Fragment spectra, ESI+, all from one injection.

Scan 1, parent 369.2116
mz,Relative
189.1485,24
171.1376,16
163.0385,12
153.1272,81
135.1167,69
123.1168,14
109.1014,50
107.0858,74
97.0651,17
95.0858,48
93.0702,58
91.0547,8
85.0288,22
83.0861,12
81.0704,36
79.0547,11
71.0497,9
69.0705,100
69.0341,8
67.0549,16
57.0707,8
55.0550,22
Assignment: Likely formula C16H32O9 ([M+H]+, ion C16H33O9+). (p = 0.99). Collision energy 27.5.
Peak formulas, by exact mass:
- 55.0550 = C4H7+
- 57.0707 = C4H9+
- 67.0549 = C5H7+
- 69.0341 = C4H5O+
- 69.0705 = C5H9+
- 71.0497 = C4H7O+
- 79.0547 = C6H7+
- 81.0704 = C6H9+
- 83.0861 = C6H11+
- 85.0288 = C4H5O2+
- 91.0547 = C7H7+
- 93.0702 = C7H9+
- 95.0858 = C7H11+
- 97.0651 = C6H9O+
- 107.0858 = C8H11+
- 109.1014 = C8H13+
- 123.1168 = C9H15+
- 135.1167 = C10H15+
- 153.1272 = C10H17O+
- 163.0385 = C9H7O3+
- 171.1376 = C10H19O2+
- 189.1485 = C10H21O3+

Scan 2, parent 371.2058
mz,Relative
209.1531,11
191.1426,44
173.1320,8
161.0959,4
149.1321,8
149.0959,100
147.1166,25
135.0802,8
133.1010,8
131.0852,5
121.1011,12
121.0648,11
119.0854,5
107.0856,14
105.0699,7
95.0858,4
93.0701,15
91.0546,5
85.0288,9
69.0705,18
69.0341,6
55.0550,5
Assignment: Composition C19H31O7+; not identified further. (p = 1.00). Collision energy 27.5.
Peak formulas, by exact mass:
- 55.0550 = C4H7+
- 69.0341 = C4H5O+
- 69.0705 = C5H9+
- 85.0288 = C4H5O2+
- 91.0546 = C7H7+
- 93.0701 = C7H9+
- 105.0699 = C8H9+
- 107.0856 = C8H11+
- 119.0854 = C9H11+
- 121.0648 = C8H9O+
- 121.1011 = C9H13+
- 131.0852 = C10H11+
- 133.1010 = C10H13+
- 135.0802 = C9H11O+
- 147.1166 = C11H15+
- 149.0959 = C10H13O+
- 149.1321 = C11H17+
- 161.0959 = C11H13O+
- 173.1320 = C13H17+
- 191.1426 = C13H19O+
- 209.1531 = C13H21O2+

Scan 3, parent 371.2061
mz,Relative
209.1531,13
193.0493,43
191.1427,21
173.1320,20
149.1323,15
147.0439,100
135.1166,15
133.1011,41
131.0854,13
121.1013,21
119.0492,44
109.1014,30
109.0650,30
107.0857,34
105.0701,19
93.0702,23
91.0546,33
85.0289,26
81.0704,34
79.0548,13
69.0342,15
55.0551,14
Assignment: Composition C19H31O7+; not identified further. (p = 1.00). Collision energy 27.5.
Peak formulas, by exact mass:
- 55.0551 = C4H7+
- 69.0342 = C4H5O+
- 79.0548 = C6H7+
- 81.0704 = C6H9+
- 85.0289 = C4H5O2+
- 91.0546 = C7H7+
- 93.0702 = C7H9+
- 105.0701 = C8H9+
- 107.0857 = C8H11+
- 109.0650 = C7H9O+
- 109.1014 = C8H13+
- 119.0492 = C8H7O+
- 121.1013 = C9H13+
- 131.0854 = C10H11+
- 133.1011 = C10H13+
- 135.1166 = C10H15+
- 147.0439 = C9H7O2+
- 149.1323 = C11H17+
- 173.1320 = C13H17+
- 191.1427 = C13H19O+
- 193.0493 = C10H9O4+
- 209.1531 = C13H21O2+

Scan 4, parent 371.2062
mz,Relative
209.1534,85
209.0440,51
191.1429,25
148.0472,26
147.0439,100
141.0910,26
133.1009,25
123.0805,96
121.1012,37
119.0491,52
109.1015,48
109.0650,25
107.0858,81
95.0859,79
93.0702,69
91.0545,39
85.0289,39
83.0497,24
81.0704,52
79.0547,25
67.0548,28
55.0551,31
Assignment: Likely formula C19H30O7 ([M+H]+, ion C19H31O7+). (p = 0.93). Collision energy 27.5.
Peak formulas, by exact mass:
- 55.0551 = C4H7+
- 67.0548 = C5H7+
- 79.0547 = C6H7+
- 81.0704 = C6H9+
- 83.0497 = C5H7O+
- 85.0289 = C4H5O2+
- 91.0545 = C7H7+
- 93.0702 = C7H9+
- 95.0859 = C7H11+
- 107.0858 = C8H11+
- 109.0650 = C7H9O+
- 109.1015 = C8H13+
- 119.0491 = C8H7O+
- 121.1012 = C9H13+
- 123.0805 = C8H11O+
- 133.1009 = C10H13+
- 141.0910 = C8H13O2+
- 147.0439 = C9H7O2+
- 191.1429 = C13H19O+
- 209.1534 = C13H21O2+

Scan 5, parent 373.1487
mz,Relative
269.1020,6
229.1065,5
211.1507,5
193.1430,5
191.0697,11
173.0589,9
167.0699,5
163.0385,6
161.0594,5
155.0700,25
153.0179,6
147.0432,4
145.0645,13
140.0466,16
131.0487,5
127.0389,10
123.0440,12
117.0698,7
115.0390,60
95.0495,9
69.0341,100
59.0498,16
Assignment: Best ion formula, uncertain: C17H25O9+. (p = 0.80). Collision energy 27.5.
Peak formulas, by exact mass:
- 59.0498 = C3H7O+
- 69.0341 = C4H5O+
- 95.0495 = C6H7O+
- 115.0390 = C5H7O3+
- 117.0698 = C9H9+
- 123.0440 = C7H7O2+
- 127.0389 = C6H7O3+
- 131.0487 = C9H7O+
- 140.0466 = C7H8O3+•
- 145.0645 = C10H9O+
- 153.0179 = C7H5O4+
- 155.0700 = C8H11O3+
- 161.0594 = C10H9O2+
- 163.0385 = C9H7O3+
- 167.0699 = C9H11O3+
- 173.0589 = C11H9O2+
- 191.0697 = C11H11O3+
- 193.1430 = C9H21O4+
- 229.1065 = C11H17O5+
- 269.1020 = C13H17O6+

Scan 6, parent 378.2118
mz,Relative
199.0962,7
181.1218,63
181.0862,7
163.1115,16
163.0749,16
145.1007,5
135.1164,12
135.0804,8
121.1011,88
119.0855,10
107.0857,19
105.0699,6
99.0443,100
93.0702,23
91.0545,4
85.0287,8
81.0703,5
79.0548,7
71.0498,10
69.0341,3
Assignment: Likely formula C17H28O8 ([M+NH4]+, ion C17H32NO8+). (p = 0.85). Collision energy 27.5.
Peak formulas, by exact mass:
- 71.0498 = C4H7O+
- 79.0548 = C6H7+
- 81.0703 = C6H9+
- 85.0287 = C4H5O2+
- 93.0702 = C7H9+
- 99.0443 = C5H7O2+
- 105.0699 = C8H9+
- 107.0857 = C8H11+
- 119.0855 = C9H11+
- 121.1011 = C9H13+
- 135.0804 = C9H11O+
- 135.1164 = C10H15+
- 145.1007 = C11H13+
- 163.0749 = C10H11O2+
- 163.1115 = C11H15O+
- 181.0862 = C10H13O3+
- 181.1218 = C11H17O2+
- 199.0962 = C10H15O4+

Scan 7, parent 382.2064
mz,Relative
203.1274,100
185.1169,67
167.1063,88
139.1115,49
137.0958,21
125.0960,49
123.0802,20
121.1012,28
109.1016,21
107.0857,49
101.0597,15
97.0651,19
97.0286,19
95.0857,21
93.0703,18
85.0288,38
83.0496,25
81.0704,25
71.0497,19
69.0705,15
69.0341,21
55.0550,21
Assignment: Composition C16H32NO9+; not identified further. (p = 1.00). Collision energy 27.5.
Peak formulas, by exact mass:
- 55.0550 = C4H7+
- 69.0341 = C4H5O+
- 69.0705 = C5H9+
- 71.0497 = C4H7O+
- 81.0704 = C6H9+
- 83.0496 = C5H7O+
- 85.0288 = C4H5O2+
- 93.0703 = C7H9+
- 95.0857 = C7H11+
- 97.0286 = C5H5O2+
- 97.0651 = C6H9O+
- 101.0597 = C5H9O2+
- 107.0857 = C8H11+
- 109.1016 = C8H13+
- 121.1012 = C9H13+
- 123.0802 = C8H11O+
- 125.0960 = C8H13O+
- 137.0958 = C9H13O+
- 139.1115 = C9H15O+
- 167.1063 = C10H15O2+
- 185.1169 = C10H17O3+
- 203.1274 = C10H19O4+

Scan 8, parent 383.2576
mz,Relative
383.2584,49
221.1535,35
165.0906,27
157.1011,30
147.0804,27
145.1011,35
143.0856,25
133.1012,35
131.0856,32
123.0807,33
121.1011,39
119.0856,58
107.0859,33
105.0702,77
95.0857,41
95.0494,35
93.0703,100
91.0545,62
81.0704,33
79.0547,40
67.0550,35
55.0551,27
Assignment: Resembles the [M+H-H2O]+ spectrum of 5-[2-(furan-3-yl)ethyl]-8-hydroxy-5,6,8a-trimethyl-3,4,4a,6,7,8-hexahydronaphthalene-1-carboxylic acid (CC1CC(O)C2(C)C(C(=O)O)=CCCC2C1(C)CCc1ccoc1, m/z 315.1955); the precursor differs by +C5H8. That gives C25H35O3+. The scaffold is a hypothesis. Collision energy 27.5.
Peak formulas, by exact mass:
- 55.0551 = C4H7+
- 67.0550 = C5H7+
- 79.0547 = C6H7+
- 81.0704 = C6H9+
- 91.0545 = C7H7+
- 93.0703 = C7H9+
- 95.0494 = C6H7O+
- 95.0857 = C7H11+
- 105.0702 = C8H9+
- 107.0859 = C8H11+
- 119.0856 = C9H11+
- 121.1011 = C9H13+
- 123.0807 = C8H11O+
- 131.0856 = C10H11+
- 133.1012 = C10H13+
- 143.0856 = C11H11+
- 145.1011 = C11H13+
- 147.0804 = C10H11O+
- 157.1011 = C12H13+
- 383.2584 = C25H35O3+ precursor

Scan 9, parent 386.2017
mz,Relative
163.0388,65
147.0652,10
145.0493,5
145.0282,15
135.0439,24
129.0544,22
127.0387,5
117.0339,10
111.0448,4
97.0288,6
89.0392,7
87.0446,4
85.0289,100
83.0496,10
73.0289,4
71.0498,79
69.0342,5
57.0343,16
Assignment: Likely formula C15H28O10 ([M+NH4]+, ion C15H32NO10+). (p = 0.96). Collision energy 27.5.
Structure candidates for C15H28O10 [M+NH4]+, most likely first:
- CC(C)OC1OC(COC2OC(C)C(O)C(O)C2O)C(O)C(O)C1O (21%)
- CCCOC1OC(COC2OC(C)C(O)C(O)C2O)C(O)C(O)C1O (in silico) (5%)
- other (74%)
Peak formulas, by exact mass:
- 57.0343 = C3H5O+
- 69.0342 = C4H5O+
- 71.0498 = C4H7O+
- 73.0289 = C3H5O2+
- 83.0496 = C5H7O+
- 85.0289 = C4H5O2+
- 87.0446 = C4H7O2+
- 89.0392 = C7H5+
- 97.0288 = C5H5O2+
- 117.0339 = C8H5O+
- 127.0387 = C6H7O3+
- 129.0544 = C6H9O3+
- 135.0439 = C8H7O2+
- 145.0282 = C9H5O2+
- 145.0493 = C6H9O4+
- 147.0652 = C6H11O4+
- 163.0388 = C9H7O3+

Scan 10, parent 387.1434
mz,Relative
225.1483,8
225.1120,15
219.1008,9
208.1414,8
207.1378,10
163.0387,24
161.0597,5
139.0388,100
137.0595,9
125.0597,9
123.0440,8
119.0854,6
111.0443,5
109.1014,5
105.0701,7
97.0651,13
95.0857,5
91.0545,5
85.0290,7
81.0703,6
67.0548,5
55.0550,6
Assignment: Formula only (level 4): ion C21H23O7+; adduct uncertain. Collision energy 27.5.
Peak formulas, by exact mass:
- 55.0550 = C4H7+
- 67.0548 = C5H7+
- 81.0703 = C6H9+
- 85.0290 = C4H5O2+
- 91.0545 = C7H7+
- 95.0857 = C7H11+
- 97.0651 = C6H9O+
- 105.0701 = C8H9+
- 109.1014 = C8H13+
- 111.0443 = C6H7O2+
- 119.0854 = C9H11+
- 123.0440 = C7H7O2+
- 125.0597 = C7H9O2+
- 137.0595 = C8H9O2+
- 139.0388 = C7H7O3+
- 161.0597 = C10H9O2+
- 163.0387 = C9H7O3+
- 207.1378 = C13H19O2+
- 219.1008 = C13H15O3+
- 225.1120 = C12H17O4+

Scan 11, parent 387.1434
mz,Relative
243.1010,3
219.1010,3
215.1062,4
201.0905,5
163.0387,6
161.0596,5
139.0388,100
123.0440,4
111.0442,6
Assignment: Likely formula C21H22O7 ([M+H]+, ion C21H23O7+). (p = 0.74). Collision energy 27.5.
Peak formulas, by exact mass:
- 111.0442 = C6H7O2+
- 123.0440 = C7H7O2+
- 139.0388 = C7H7O3+
- 161.0596 = C10H9O2+
- 163.0387 = C9H7O3+
- 201.0905 = C13H13O2+
- 215.1062 = C14H15O2+

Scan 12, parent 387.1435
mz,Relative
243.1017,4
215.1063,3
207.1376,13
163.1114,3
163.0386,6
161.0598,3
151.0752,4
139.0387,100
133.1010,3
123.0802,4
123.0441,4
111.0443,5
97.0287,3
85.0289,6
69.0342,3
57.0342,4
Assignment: Likely formula C21H22O7 ([M+H]+, ion C21H23O7+). (p = 0.71). Collision energy 27.5.
Peak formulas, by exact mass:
- 57.0342 = C3H5O+
- 85.0289 = C4H5O2+
- 111.0443 = C6H7O2+
- 123.0802 = C8H11O+
- 139.0387 = C7H7O3+
- 163.0386 = C9H7O3+
- 207.1376 = C13H19O2+

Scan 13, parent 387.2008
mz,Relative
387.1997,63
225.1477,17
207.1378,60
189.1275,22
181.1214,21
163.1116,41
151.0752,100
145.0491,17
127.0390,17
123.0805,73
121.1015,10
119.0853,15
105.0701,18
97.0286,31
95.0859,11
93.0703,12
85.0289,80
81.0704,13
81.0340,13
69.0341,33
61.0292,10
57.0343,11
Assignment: Composition C19H31O8+; not identified further. (p = 0.98). Collision energy 27.5.
Peak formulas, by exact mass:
- 57.0343 = C3H5O+
- 61.0292 = C2H5O2+
- 69.0341 = C4H5O+
- 81.0340 = C5H5O+
- 81.0704 = C6H9+
- 85.0289 = C4H5O2+
- 93.0703 = C7H9+
- 95.0859 = C7H11+
- 97.0286 = C5H5O2+
- 105.0701 = C8H9+
- 119.0853 = C9H11+
- 121.1015 = C9H13+
- 123.0805 = C8H11O+
- 127.0390 = C6H7O3+
- 145.0491 = C6H9O4+
- 151.0752 = C9H11O2+
- 163.1116 = C11H15O+
- 189.1275 = C13H17O+
- 207.1378 = C13H19O2+
- 225.1477 = C13H21O3+
- 387.1997 = C19H31O8+ precursor

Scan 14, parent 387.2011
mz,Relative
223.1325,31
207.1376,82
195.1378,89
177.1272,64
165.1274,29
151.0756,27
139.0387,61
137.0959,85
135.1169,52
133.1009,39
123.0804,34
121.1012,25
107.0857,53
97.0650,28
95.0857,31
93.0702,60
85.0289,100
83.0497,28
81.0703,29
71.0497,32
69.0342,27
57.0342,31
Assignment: Composition C19H31O8+; not identified further. (p = 0.99). Collision energy 27.5.
Peak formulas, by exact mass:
- 57.0342 = C3H5O+
- 69.0342 = C4H5O+
- 71.0497 = C4H7O+
- 81.0703 = C6H9+
- 83.0497 = C5H7O+
- 85.0289 = C4H5O2+
- 93.0702 = C7H9+
- 95.0857 = C7H11+
- 97.0650 = C6H9O+
- 107.0857 = C8H11+
- 121.1012 = C9H13+
- 123.0804 = C8H11O+
- 133.1009 = C10H13+
- 135.1169 = C10H15+
- 137.0959 = C9H13O+
- 139.0387 = C7H7O3+
- 151.0756 = C9H11O2+
- 165.1274 = C11H17O+
- 177.1272 = C12H17O+
- 195.1378 = C12H19O2+
- 207.1376 = C13H19O2+
- 223.1325 = C13H19O3+

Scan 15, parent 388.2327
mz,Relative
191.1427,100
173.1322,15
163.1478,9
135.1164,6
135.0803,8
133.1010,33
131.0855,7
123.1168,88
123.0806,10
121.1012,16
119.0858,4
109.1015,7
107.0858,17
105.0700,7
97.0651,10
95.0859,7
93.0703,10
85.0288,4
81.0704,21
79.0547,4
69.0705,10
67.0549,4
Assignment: Likely formula C19H30O7 ([M+NH4]+, ion C19H34NO7+). (p = 0.99). Collision energy 27.5.
Peak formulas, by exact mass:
- 67.0549 = C5H7+
- 69.0705 = C5H9+
- 81.0704 = C6H9+
- 85.0288 = C4H5O2+
- 93.0703 = C7H9+
- 95.0859 = C7H11+
- 97.0651 = C6H9O+
- 105.0700 = C8H9+
- 107.0858 = C8H11+
- 109.1015 = C8H13+
- 119.0858 = C9H11+
- 121.1012 = C9H13+
- 123.0806 = C8H11O+
- 123.1168 = C9H15+
- 131.0855 = C10H11+
- 133.1010 = C10H13+
- 135.0803 = C9H11O+
- 135.1164 = C10H15+
- 163.1478 = C12H19+
- 173.1322 = C13H17+
- 191.1427 = C13H19O+

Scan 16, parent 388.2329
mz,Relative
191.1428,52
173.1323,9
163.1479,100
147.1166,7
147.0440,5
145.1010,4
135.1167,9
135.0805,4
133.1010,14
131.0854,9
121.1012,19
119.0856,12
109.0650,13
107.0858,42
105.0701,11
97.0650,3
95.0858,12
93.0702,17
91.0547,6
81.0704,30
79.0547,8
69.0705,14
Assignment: Likely formula C19H30O7 ([M+NH4]+, ion C19H34NO7+). (p = 0.96). Collision energy 27.5.
Structure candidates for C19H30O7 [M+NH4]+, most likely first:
- CC(=O)C=CC1C(C)=CC(OC2OC(CO)C(O)C(O)C2O)CC1(C)C (16%)
- other (84%)
Peak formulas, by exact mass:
- 69.0705 = C5H9+
- 79.0547 = C6H7+
- 81.0704 = C6H9+
- 91.0547 = C7H7+
- 93.0702 = C7H9+
- 95.0858 = C7H11+
- 105.0701 = C8H9+
- 107.0858 = C8H11+
- 109.0650 = C7H9O+
- 119.0856 = C9H11+
- 121.1012 = C9H13+
- 131.0854 = C10H11+
- 133.1010 = C10H13+
- 135.1167 = C10H15+
- 147.0440 = C9H7O2+
- 147.1166 = C11H15+
- 163.1479 = C12H19+
- 173.1323 = C13H17+
- 191.1428 = C13H19O+

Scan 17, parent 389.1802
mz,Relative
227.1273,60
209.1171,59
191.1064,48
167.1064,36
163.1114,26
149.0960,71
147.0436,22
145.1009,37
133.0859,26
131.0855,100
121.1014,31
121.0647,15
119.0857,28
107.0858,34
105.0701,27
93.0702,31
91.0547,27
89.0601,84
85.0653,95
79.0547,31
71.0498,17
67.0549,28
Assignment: Likely formula C18H28O9 ([M+H]+, ion C18H29O9+). Class: Fatty Acyls. (p = 0.94). Collision energy 27.5.
Structure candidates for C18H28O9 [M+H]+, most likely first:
- 12:4+3O fatty acyl hexoside, O=C(O)CC1CCC(=O)C1CC=CCCOC1OC(CO)C(O)C(O)C1O (9%)
- CC=CC(CC1C(=O)CCC1CC(=O)O)OC1OC(CO)C(O)C(O)C1O (5%)
- O=C(O)CC1CCC(=O)C1CC=CCCOC1(O)C(CO)OCC(O)C1O (3%)
- other (83%)
Peak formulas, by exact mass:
- 67.0549 = C5H7+
- 71.0498 = C4H7O+
- 79.0547 = C6H7+
- 85.0653 = C5H9O+
- 89.0601 = C4H9O2+
- 91.0547 = C7H7+
- 93.0702 = C7H9+
- 105.0701 = C8H9+
- 107.0858 = C8H11+
- 119.0857 = C9H11+
- 121.0647 = C8H9O+
- 121.1014 = C9H13+
- 131.0855 = C10H11+
- 133.0859 = C6H13O3+
- 145.1009 = C11H13+
- 147.0436 = C9H7O2+
- 149.0960 = C10H13O+
- 163.1114 = C11H15O+
- 167.1064 = C10H15O2+
- 191.1064 = C12H15O2+
- 209.1171 = C12H17O3+
- 227.1273 = C12H19O4+

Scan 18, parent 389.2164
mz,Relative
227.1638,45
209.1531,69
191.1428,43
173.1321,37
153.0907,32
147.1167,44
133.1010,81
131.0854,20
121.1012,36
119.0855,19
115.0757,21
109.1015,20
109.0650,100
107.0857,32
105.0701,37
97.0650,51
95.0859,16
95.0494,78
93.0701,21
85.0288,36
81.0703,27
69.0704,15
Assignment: Likely formula C19H32O8 ([M+H]+, ion C19H33O8+). (p = 0.94). Collision energy 27.5.
Peak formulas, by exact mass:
- 69.0704 = C5H9+
- 81.0703 = C6H9+
- 85.0288 = C4H5O2+
- 93.0701 = C7H9+
- 95.0494 = C6H7O+
- 95.0859 = C7H11+
- 97.0650 = C6H9O+
- 105.0701 = C8H9+
- 107.0857 = C8H11+
- 109.0650 = C7H9O+
- 109.1015 = C8H13+
- 115.0757 = C6H11O2+
- 119.0855 = C9H11+
- 121.1012 = C9H13+
- 131.0854 = C10H11+
- 133.1010 = C10H13+
- 147.1167 = C11H15+
- 153.0907 = C9H13O2+
- 173.1321 = C13H17+
- 191.1428 = C13H19O+
- 209.1531 = C13H21O2+
- 227.1638 = C13H23O3+

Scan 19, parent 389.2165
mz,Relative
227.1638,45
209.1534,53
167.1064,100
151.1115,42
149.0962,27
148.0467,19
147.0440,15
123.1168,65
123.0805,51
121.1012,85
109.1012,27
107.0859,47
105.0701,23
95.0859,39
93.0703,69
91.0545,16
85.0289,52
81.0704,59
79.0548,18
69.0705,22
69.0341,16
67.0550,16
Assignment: Likely formula C19H32O8 ([M+H]+, ion C19H33O8+). (p = 0.90). Collision energy 27.5.
Peak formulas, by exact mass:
- 67.0550 = C5H7+
- 69.0341 = C4H5O+
- 69.0705 = C5H9+
- 79.0548 = C6H7+
- 81.0704 = C6H9+
- 85.0289 = C4H5O2+
- 91.0545 = C7H7+
- 93.0703 = C7H9+
- 95.0859 = C7H11+
- 105.0701 = C8H9+
- 107.0859 = C8H11+
- 109.1012 = C8H13+
- 121.1012 = C9H13+
- 123.0805 = C8H11O+
- 123.1168 = C9H15+
- 147.0440 = C9H7O2+
- 149.0962 = C10H13O+
- 151.1115 = C10H15O+
- 167.1064 = C10H15O2+
- 209.1534 = C13H21O2+
- 227.1638 = C13H23O3+

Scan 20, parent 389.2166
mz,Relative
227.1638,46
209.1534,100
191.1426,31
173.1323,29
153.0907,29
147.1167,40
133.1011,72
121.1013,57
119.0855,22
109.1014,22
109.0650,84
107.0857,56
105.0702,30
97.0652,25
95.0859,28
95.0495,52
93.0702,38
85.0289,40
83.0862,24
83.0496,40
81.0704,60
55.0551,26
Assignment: Likely formula C19H32O8 ([M+H]+, ion C19H33O8+). (p = 0.93). Collision energy 27.5.
Peak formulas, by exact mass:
- 55.0551 = C4H7+
- 81.0704 = C6H9+
- 83.0496 = C5H7O+
- 83.0862 = C6H11+
- 85.0289 = C4H5O2+
- 93.0702 = C7H9+
- 95.0495 = C6H7O+
- 95.0859 = C7H11+
- 97.0652 = C6H9O+
- 105.0702 = C8H9+
- 107.0857 = C8H11+
- 109.0650 = C7H9O+
- 109.1014 = C8H13+
- 119.0855 = C9H11+
- 121.1013 = C9H13+
- 133.1011 = C10H13+
- 147.1167 = C11H15+
- 153.0907 = C9H13O2+
- 173.1323 = C13H17+
- 191.1426 = C13H19O+
- 209.1534 = C13H21O2+
- 227.1638 = C13H23O3+

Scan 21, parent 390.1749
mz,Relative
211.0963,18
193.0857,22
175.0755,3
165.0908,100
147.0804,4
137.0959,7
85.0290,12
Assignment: Likely formula C17H24O9 ([M+NH4]+, ion C17H28NO9+). Class: Organooxygen compounds. (p = 0.99). Collision energy 27.5.
Peak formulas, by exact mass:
- 85.0290 = C4H5O2+
- 137.0959 = C9H13O+
- 147.0804 = C10H11O+
- 165.0908 = C10H13O2+
- 193.0857 = C11H13O3+
- 211.0963 = C11H15O4+

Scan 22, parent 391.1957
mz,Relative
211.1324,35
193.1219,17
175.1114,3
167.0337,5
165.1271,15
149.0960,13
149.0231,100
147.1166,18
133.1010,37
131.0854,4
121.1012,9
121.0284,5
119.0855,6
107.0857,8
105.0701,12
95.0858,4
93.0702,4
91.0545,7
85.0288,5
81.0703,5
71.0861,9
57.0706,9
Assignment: Likely formula C18H30O9 ([M+H]+, ion C18H31O9+). (p = 0.96). Collision energy 27.5.
Peak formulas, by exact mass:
- 57.0706 = C4H9+
- 71.0861 = C5H11+
- 81.0703 = C6H9+
- 85.0288 = C4H5O2+
- 91.0545 = C7H7+
- 105.0701 = C8H9+
- 107.0857 = C8H11+
- 119.0855 = C9H11+
- 121.0284 = C7H5O2+
- 121.1012 = C9H13+
- 133.1010 = C10H13+
- 147.1166 = C11H15+
- 149.0231 = C8H5O3+
- 149.0960 = C10H13O+
- 165.1271 = C11H17O+
- 167.0337 = C8H7O4+
- 193.1219 = C12H17O2+
- 211.1324 = C12H19O3+

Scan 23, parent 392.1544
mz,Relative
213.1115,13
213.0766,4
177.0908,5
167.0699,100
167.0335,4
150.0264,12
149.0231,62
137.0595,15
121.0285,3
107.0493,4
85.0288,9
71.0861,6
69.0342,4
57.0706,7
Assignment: Likely formula C16H22O10 ([M+NH4]+, ion C16H26NO10+). (p = 0.95). Collision energy 27.5.
Peak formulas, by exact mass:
- 57.0706 = C4H9+
- 71.0861 = C5H11+
- 85.0288 = C4H5O2+
- 107.0493 = C7H7O+
- 137.0595 = C8H9O2+
- 149.0231 = C8H5O3+
- 167.0335 = C8H7O4+
- 167.0699 = C9H11O3+
- 177.0908 = C11H13O2+
- 213.0766 = C10H13O5+
- 213.1115 = C11H17O4+

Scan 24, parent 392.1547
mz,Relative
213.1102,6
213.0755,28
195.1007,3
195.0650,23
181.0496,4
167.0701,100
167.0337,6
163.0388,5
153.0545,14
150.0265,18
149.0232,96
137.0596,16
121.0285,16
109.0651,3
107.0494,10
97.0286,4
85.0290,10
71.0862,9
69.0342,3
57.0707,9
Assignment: Likely formula C16H22O10 ([M+NH4]+, ion C16H26NO10+). (p = 0.96). Collision energy 27.5.
Peak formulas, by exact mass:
- 57.0707 = C4H9+
- 71.0862 = C5H11+
- 85.0290 = C4H5O2+
- 97.0286 = C5H5O2+
- 107.0494 = C7H7O+
- 121.0285 = C7H5O2+
- 137.0596 = C8H9O2+
- 149.0232 = C8H5O3+
- 153.0545 = C8H9O3+
- 163.0388 = C9H7O3+
- 167.0337 = C8H7O4+
- 167.0701 = C9H11O3+
- 195.0650 = C10H11O4+
- 213.0755 = C10H13O5+

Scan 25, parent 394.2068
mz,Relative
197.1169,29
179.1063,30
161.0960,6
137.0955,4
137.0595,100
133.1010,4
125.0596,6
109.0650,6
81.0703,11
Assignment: Likely formula C17H28O9 ([M+NH4]+, ion C17H32NO9+). (p = 0.96). Collision energy 27.5.
Peak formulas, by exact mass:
- 81.0703 = C6H9+
- 109.0650 = C7H9O+
- 125.0596 = C7H9O2+
- 137.0595 = C8H9O2+
- 161.0960 = C11H13O+
- 179.1063 = C11H15O2+
- 197.1169 = C11H17O3+

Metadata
Species named by the depositors: Cercis glabra
Mass spectrometer: Q Exactive
Study: Reference metabolome of Cercis glabra, several tissues, redundant spectra removed
